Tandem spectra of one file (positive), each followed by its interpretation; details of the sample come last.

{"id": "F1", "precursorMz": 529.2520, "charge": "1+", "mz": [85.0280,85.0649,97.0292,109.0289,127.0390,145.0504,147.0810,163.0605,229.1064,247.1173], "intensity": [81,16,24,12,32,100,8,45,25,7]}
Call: The ion is C22H41O14+. Elutes at 1.5 min.

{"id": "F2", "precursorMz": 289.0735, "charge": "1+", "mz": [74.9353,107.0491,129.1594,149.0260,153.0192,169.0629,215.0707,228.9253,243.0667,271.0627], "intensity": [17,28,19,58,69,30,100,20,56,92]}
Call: The ion is C15H13O6+. Elutes at 2.1 min.

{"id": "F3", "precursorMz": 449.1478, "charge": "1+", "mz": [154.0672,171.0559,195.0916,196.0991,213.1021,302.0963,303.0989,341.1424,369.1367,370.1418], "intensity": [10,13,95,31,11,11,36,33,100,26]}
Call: C23H21N4O6+; most likely C23H20N4O6 as [M+H]+. No structure assigned. Elutes at 2.5 min.

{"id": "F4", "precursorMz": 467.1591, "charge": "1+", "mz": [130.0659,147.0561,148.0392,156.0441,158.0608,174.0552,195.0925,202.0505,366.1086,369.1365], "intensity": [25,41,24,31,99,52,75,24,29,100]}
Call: The ion is C23H23N4O7+. This ion alone may not settle the call. Elutes at 2.6 min.

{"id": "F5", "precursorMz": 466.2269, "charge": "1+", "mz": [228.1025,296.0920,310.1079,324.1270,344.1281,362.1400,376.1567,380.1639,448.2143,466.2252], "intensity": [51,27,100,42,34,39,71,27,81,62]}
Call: The ion is C27H32NO6+. Elutes at 3.3 min.

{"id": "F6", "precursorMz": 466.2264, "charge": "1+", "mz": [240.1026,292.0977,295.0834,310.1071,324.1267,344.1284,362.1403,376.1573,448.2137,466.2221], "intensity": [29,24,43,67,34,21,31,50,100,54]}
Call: The ion is C27H32NO6+. Elutes at 3.3 min.

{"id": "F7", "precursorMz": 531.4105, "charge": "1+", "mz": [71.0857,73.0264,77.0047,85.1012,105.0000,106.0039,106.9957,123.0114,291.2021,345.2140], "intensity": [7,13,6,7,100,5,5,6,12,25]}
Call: C30H59O5S+; most likely C30H58O5S as [M+H]+. No structure assigned. Elutes at 5.8 min.
Structure candidates for C30H58O5S [M+H]+, most likely first: Didodecyl 3,3'-sulphinylbispropionate, CCCCCCCCCCCCOC(=O)CC[S+]([O-])CCC(=O)OCCCCCCCCCCCC (0.44) | CCCCCCCCCCCCOC(=O)CCSCCC(=O)OCCCCCCC(O)CCCCC (0.04) | CCCCCCCCCCCCOC(=O)CCSCC(O)C(=O)OCCCCCCCCCCCC (0.03) | CCCCCCCCCCCCOC(=O)CCSCCC(=O)OCCCCCCCCCCCCO (in silico) (0.03) | other (0.46)

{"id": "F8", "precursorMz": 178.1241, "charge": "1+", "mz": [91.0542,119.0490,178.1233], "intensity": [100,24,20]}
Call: The ion is C11H16NO+. Elutes at 7.8 min.
Structure candidates for C11H16NO [M]+, most likely first: (2-formylphenyl)methyl-trimethylazanium, C[N+](C)(C)Cc1ccccc1C=O (0.21) | (4-formylphenyl)methyl-trimethylazanium, C[N+](C)(C)Cc1ccc(C=O)cc1 (0.21) | trimethyl-(2-oxo-1-phenylethyl)azanium, C[N+](C)(C)C(C=O)c1ccccc1 (0.05) | trimethyl(phenacyl)azanium, C[N+](C)(C)CC(=O)c1ccccc1 (0.05) | other (0.48)

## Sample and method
Instrument: Maxis II HD Bruker q-TOF
Preparation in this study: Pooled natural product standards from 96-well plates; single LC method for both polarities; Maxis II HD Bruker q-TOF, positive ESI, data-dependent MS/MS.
This injection: run type: standard
Dataset: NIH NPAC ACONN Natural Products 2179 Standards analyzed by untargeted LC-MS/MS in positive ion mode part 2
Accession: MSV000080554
